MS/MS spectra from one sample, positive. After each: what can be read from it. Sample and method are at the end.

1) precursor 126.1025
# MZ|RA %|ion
56.965|2|
68.050|4|
69.034|2|
70.065|1|
71.952|3|
81.034|4|
81.045|2|
82.065|1|
84.044|4|
84.081|1|
84.960|43|
85.029|2|
85.051|10|
97.076|5|C5H9N2+
98.060|4|
102.970|5|
108.011|45|
108.044|2|
108.995|2|
109.029|3|
109.076|100|C6H9N2+
110.047|2|
110.079|4|
120.981|1|
126.103|28|C6H12N3+ precursor
The ion is C6H12N3+. Another ion of the same compound would help confirm this. Confidence 0.98. It comes off at 0.3 min.

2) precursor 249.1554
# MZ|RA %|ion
74.060|5|C3H8NO+
80.948|14|
84.044|4|C4H6NO+
84.081|3|
85.028|25|C4H5O2+
88.039|7|C3H6NO2+
101.008|3|
102.055|4|C4H8NO2+
103.039|4|C4H7O3+
118.086|100|C5H12NO2+
120.066|7|C4H10NO3+
120.080|4|
129.003|26|
132.077|5|C4H10N3O2+
134.032|69|
143.019|20|
147.014|29|
148.015|3|
159.014|3|
161.030|12|
170.029|5|
189.024|35|
190.025|5|
191.040|13|
191.076|8|
216.098|3|
221.033|4|
249.156|4|C9H21N4O4+ precursor
The ion is C9H21N4O4+. Another ion of the same compound would help confirm this. Confidence 0.92. It comes off at 0.3 min.

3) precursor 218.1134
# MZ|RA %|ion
59.050|3|
60.081|4|
72.045|29|C3H6NO+
84.044|3|
84.081|4|C5H10N+
85.028|30|C4H5O2+
86.060|5|C4H8NO+
87.044|4|
87.055|14|C3H7N2O+
90.055|14|C3H8NO2+
93.033|5|C6H5O+
98.975|6|
99.044|5|C5H7O2+
115.050|18|C4H7N2O2+
116.986|3|
117.055|5|
118.086|4|
121.028|4|C7H5O2+
130.050|2|
132.077|16|C4H10N3O2+
140.082|6|C6H10N3O+
158.092|5|C6H12N3O2+
159.051|2|
159.065|11|C7H11O4+
186.087|100|C7H12N3O3+
187.091|3|
200.103|15|C8H14N3O3+
218.114|84|C8H16N3O4+ precursor
The ion is C8H16N3O4+. Likely class: Carboxylic acids and derivatives. Confidence 0.98. It comes off at 0.3 min.

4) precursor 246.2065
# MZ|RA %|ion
56.965|1|
59.050|1|
62.060|7|C2H8NO+
69.070|1|
70.066|4|C4H8N+
73.029|8|C3H5O2+
84.081|8|C5H10N+
85.065|3|C5H9O+
86.060|3|C4H8NO+
86.097|14|C5H12N+
87.100|1|
98.975|2|
102.091|34|C5H12NO+
106.086|17|C4H12NO2+
114.091|3|C6H12NO+
123.117|4|C9H15+
129.091|1|
130.086|3|C6H12NO2+
132.065|21|C5H10NO3+
133.069|3|
144.981|1|
146.118|27|C7H16NO2+
162.992|1|
181.980|2|
199.989|1|
206.071|1|
228.977|1|
246.206|100|C13H28NO3+ precursor
The ion is C13H28NO3+. Confidence 0.99. It comes off at 0.4 min.
Candidates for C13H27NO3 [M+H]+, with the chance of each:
CC1(C)CC(O)CC(C)(C)N1CCOCCO (in silico) 0.16
CC(C)(O)CON1C(C)(C)CC(O)CC1(C)C 0.06
something else 0.78

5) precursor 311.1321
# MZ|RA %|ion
70.065|12|C4H8N+
84.081|3|
86.096|1|
98.021|1|
98.060|4|
116.070|5|C5H10NO2+
126.055|3|
136.075|3|
155.043|1|
164.920|3|
164.932|1|
167.117|1|
195.113|2|
212.064|100|C6H11N3NaO4+
213.067|3|
213.123|17|C10H17N2O3+
214.126|3|
311.132|68|C11H20N4NaO5+ precursor
C11H20N4NaO5+; most likely C11H20N4O5 as [M+Na]+. No structure assigned. Confidence 0.97. It comes off at 0.4 min.

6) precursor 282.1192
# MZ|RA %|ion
57.034|1|
69.070|1|
83.086|1|
97.101|1|
120.966|3|
122.071|1|
136.931|2|
150.077|100|C6H8N5+
151.063|2|
151.081|3|
154.942|2|
161.049|1|
172.942|2|
172.953|2|
185.042|1|
190.953|1|
203.052|1|
241.016|3|
241.068|1|
246.998|2|
259.018|5|
265.008|4|
282.119|13|C11H16N5O4+ precursor
The ion is C11H16N5O4+. Likely class: Purine nucleosides. Confidence 0.99. It comes off at 0.5 min.

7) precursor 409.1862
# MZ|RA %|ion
146.060|17|C9H8NO+
188.071|100|C11H10NO2+
189.073|4|
205.097|24|C11H13N2O2+
206.101|3|
246.946|2|
312.254|2|
331.681|2|
The ion is C22H25N4O4+. Likely class: Indoles and derivatives. Confidence 0.99. It comes off at 0.9 min.
Candidates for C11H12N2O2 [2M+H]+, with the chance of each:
Tryptophan, NC(Cc1c[nH]c2ccccc12)C(=O)O 0.30
something else 0.70

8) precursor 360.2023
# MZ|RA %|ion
62.060|2|
81.070|6|C6H9+
84.081|2|
87.115|2|
102.091|100|C5H12NO+
123.117|25|C9H15+
128.107|3|
242.749|2|
255.142|2|
330.891|2|
360.202|34|C17H30NO7+ precursor
C17H30NO7+; most likely C17H29NO7 as [M+H]+. No structure assigned. Confidence 0.92. It comes off at 1.1 min.
Candidates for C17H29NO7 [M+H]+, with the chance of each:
CC1(C)CC(OC(=O)CC(CC(=O)O)C(=O)O)CC(C)(C)N1CCO (in silico) 0.13
something else 0.87

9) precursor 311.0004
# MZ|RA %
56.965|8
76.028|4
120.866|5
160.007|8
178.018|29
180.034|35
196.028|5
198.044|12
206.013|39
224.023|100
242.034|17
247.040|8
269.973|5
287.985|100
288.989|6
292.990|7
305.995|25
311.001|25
No confident match or formula. It comes off at 1.2 min.

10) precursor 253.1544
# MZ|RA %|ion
53.931|4|
67.055|5|C5H7+
70.065|31|C4H8N+
77.964|4|
80.050|23|C5H6N+
89.060|51|
95.085|6|C7H11+
116.071|36|C5H10NO2+
120.081|8|C8H10N+
123.080|7|C8H11O+
133.086|10|
134.096|45|C9H12N+
138.091|5|C8H12NO+
149.108|11|C9H13N2+
151.123|69|C9H15N2+
178.086|100|C10H12NO2+
179.088|5|
183.113|6|C9H15N2O2+
190.123|11|C12H16NO+
195.112|11|C10H15N2O2+
196.245|5|
200.826|6|
208.170|11|
208.984|24|
229.928|25|
231.015|24|
235.144|31|C13H19N2O2+
253.156|39|C13H21N2O3+ precursor
Best ion formula, uncertain: C13H21N2O3+. Confidence 0.75. It comes off at 1.9 min.

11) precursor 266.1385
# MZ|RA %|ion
52.080|5|
84.960|11|
95.086|7|C7H11+
102.091|15|C5H12NO+
121.141|7|
152.088|7|
206.117|37|C12H16NO2+
234.112|51|C13H16NO3+
266.139|100|C14H20NO4+ precursor
The ion is C14H20NO4+. Confidence 0.96. It comes off at 2.3 min.

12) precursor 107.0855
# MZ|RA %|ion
53.039|3|
56.965|1|
64.955|1|
65.039|6|C5H5+
67.055|4|C5H7+
79.054|100|C6H7+
80.050|8|
80.058|4|
85.007|4|
91.054|35|C7H7+
95.049|1|
97.008|1|
105.070|14|
107.086|47|C8H11+ precursor
The ion is C8H11+. May be an in-source fragment. Confidence 1.00. It comes off at 2.6 min.

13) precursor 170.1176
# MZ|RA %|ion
55.055|35|C4H7+
57.070|11|
67.055|25|C5H7+
69.034|9|C4H5O+
72.045|9|C3H6NO+
79.054|42|C6H7+
81.070|15|C6H9+
83.086|69|C6H11+
86.060|12|
88.953|8|
88.968|8|
89.071|10|
93.070|23|C7H9+
97.101|100|C7H13+
100.112|12|C6H14N+
107.085|95|C8H11+
109.101|11|
124.112|64|C8H14N+
125.096|90|C8H13O+
128.951|62|
130.008|8|
135.080|41|C9H11O+
142.123|27|
146.961|32|
148.019|9|
152.107|13|C9H14NO+
153.091|17|C9H13O2+
170.117|56|C9H16NO2+ precursor
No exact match. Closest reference: Azelaic acid, O=C(O)CCCCCCCC(=O)O ([M+H-H2O]+ 171.1016), shifted by -0.9840 (+HN -O). That gives C9H16NO2+. The formula is firmer than the structure. It comes off at 2.6 min.

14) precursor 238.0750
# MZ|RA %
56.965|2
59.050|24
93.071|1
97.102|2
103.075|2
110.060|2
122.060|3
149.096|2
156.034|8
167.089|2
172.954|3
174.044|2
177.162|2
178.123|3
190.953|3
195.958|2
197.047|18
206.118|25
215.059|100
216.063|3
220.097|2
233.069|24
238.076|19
No confident match or formula. It comes off at 2.6 min.

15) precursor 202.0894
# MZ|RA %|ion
54.001|4|
58.995|23|C2H3S+
81.070|5|C6H9+
84.960|5|
86.990|35|C3H3OS+
98.096|84|C6H12N+
105.001|33|C3H5O2S+
113.017|4|
119.957|5|
132.970|8|
137.987|9|
156.084|86|C8H14NS+
156.975|7|
177.957|4|
178.957|9|
178.972|5|
184.170|4|
202.090|100|C9H16NO2S+ precursor
C9H16NO2S+; most likely C9H15NO2S as [M+H]+. No structure assigned. Confidence 0.95. It comes off at 2.9 min.
Candidates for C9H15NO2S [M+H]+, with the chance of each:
2-pentyl-4,5-dihydro-1,3-thiazole-4-carboxylic acid, CCCCCC1=NC(C(=O)O)CS1 0.49
something else 0.51

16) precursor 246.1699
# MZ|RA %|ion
55.055|1|
56.050|2|
56.965|2|
63.026|1|
70.066|10|C4H8N+
84.960|2|
98.060|2|
109.101|7|C8H13+
120.080|14|C8H10N+
125.008|2|
133.101|4|
137.096|2|
154.122|27|C9H16NO+
172.134|3|
182.956|3|
186.149|100|C10H20NO2+
187.152|3|
205.846|2|
246.170|29|C12H24NO4+ precursor
The ion is C12H24NO4+. Confidence 1.00. It comes off at 2.9 min.

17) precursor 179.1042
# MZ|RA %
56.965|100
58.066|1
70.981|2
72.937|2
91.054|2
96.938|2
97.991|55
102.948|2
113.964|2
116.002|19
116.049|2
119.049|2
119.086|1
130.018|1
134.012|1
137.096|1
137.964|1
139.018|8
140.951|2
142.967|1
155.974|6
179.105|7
Unassigned. It comes off at 3.1 min.

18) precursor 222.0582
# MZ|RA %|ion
91.054|1|
93.070|1|
98.975|6|
107.049|1|
116.986|3|
118.065|3|
121.065|1|
134.997|1|
140.002|2|
153.980|1|
158.013|3|
161.132|1|
163.075|1|
174.985|3|
175.028|2|
176.053|9|C10H10NS+
176.981|4|
190.122|1|
198.001|1|
199.997|5|
204.048|100|C11H10NOS+
205.051|5|
222.058|52|C11H12NO2S+ precursor
The ion is C11H12NO2S+. Confidence 0.97. It comes off at 3.4 min.
Candidates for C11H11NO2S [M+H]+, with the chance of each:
4-(1,3-benzothiazol-2-yl)butanoic acid, O=C(O)CCCc1nc2ccccc2s1 0.25
something else 0.75

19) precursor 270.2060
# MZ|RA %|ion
55.055|3|
67.055|6|C5H7+
69.070|4|
71.049|3|
76.039|4|C2H6NO2+
79.054|6|C6H7+
81.070|5|C6H9+
83.086|11|C6H11+
84.960|4|
92.086|3|
93.070|3|
95.085|7|C7H11+
100.112|12|C6H14N+
107.086|5|C8H11+
109.101|4|
119.085|6|C9H11+
124.112|7|C8H14N+
152.107|24|C9H14NO+
170.118|100|C9H16NO2+
209.117|4|
252.195|33|C15H26NO2+
270.207|5|C15H28NO3+ precursor
C15H28NO3+; most likely C15H27NO3 as [M+H]+. No structure assigned. Confidence 0.95. It comes off at 4.4 min.

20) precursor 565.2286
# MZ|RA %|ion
59.050|7|C3H7O+
87.045|5|C4H7O2+
89.060|19|
148.075|21|C9H10NO+
162.019|4|
162.092|20|
164.095|21|
172.076|27|
189.103|11|
190.086|23|
199.087|7|
207.113|29|
229.097|21|
231.114|8|
257.092|18|C14H13N2O3+
313.118|41|C17H17N2O4+
341.114|100|
342.118|6|
343.127|10|C16H18F3N2O3+
359.124|78|C24H17F2O+
394.965|5|
511.194|32|C32H27F2NO3+•
557.859|5|
Ion C32H32F3N2O4+; neutral C32H31F3N2O4, RDBE 17; structure open. It comes off at 4.8 min.

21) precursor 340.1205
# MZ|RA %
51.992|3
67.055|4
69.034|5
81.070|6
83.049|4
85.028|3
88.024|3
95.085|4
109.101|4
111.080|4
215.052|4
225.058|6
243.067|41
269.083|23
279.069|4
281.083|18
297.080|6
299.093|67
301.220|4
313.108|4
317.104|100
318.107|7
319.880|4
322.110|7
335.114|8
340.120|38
Unknown. It comes off at 4.9 min.

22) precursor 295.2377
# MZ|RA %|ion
57.070|7|C4H9+
67.055|7|C5H7+
68.050|9|C4H6N+
69.070|4|C5H9+
70.065|91|C4H8N+
71.049|5|C4H7O+
71.086|7|C5H11+
79.055|4|C6H7+
81.070|12|C6H9+
85.065|6|C5H9O+
93.070|5|C7H9+
95.049|10|C6H7O+
95.085|11|C7H11+
107.086|5|C8H11+
109.101|6|C8H13+
116.071|64|C5H10NO2+
121.101|7|C9H13+
133.102|4|C10H13+
135.117|6|C10H15+
141.128|4|C9H17O+
145.102|4|C11H13+
180.175|100|C12H22N+
181.178|5|
232.206|24|C16H26N+
260.200|7|C17H26NO+
277.215|11|
278.213|4|
295.238|60|C17H31N2O2+ precursor
Best ion formula, uncertain: C17H31N2O2+. Another ion of the same compound would help confirm this. Confidence 0.62. It comes off at 4.9 min.

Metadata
Source: Mus musculus
Mass spectrometer: Q Exactive
Study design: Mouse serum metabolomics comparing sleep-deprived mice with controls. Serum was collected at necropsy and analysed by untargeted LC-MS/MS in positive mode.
Health: healthy
Method: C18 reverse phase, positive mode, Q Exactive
Material: serum
Extract: methanol-water (4:1)
Strain: C57BL/6N
Treatment: control (no sleep deprivation)
Data set: ONR Primary - plasma
Keywords: sleep, GNPS, plasma, metabolomics
Repository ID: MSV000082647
